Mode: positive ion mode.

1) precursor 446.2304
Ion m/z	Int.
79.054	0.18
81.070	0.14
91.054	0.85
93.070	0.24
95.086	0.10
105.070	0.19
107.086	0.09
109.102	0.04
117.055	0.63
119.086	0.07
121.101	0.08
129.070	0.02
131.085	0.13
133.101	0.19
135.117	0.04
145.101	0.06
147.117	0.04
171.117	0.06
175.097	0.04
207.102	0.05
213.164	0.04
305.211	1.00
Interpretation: Lipid: LPE 16:4 (C21H36NO7P, [M+H]+). Double-bond position and branching are not determined. Elutes at 8.5 min.
Fragment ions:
  79.054: C6H7+
  81.070: C6H9+
  91.054: C7H7+
  93.070: C7H9+
  95.086: C7H11+
  105.070: C8H9+
  107.086: C8H11+
  109.102: C8H13+
  117.055: C5H9O3+
  119.086: C9H11+
  121.101: C9H13+
  131.085: C10H11+
  133.101: C10H13+
  135.117: C10H15+
  145.101: C11H13+
  147.117: C11H15+
  171.117: C13H15+
  207.102: C12H15O3+
  213.164: C16H21+
  305.211: C19H29O3+ loss of C2H8NO4P

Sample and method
Sample origin: Pseudo-nitzschia multiseries
MS platform: Q-Exactive
Extract: filtered (DOM)
Material: culture dissolved organic matter
Project: Pseudonitzschia Metabolomes
Tags: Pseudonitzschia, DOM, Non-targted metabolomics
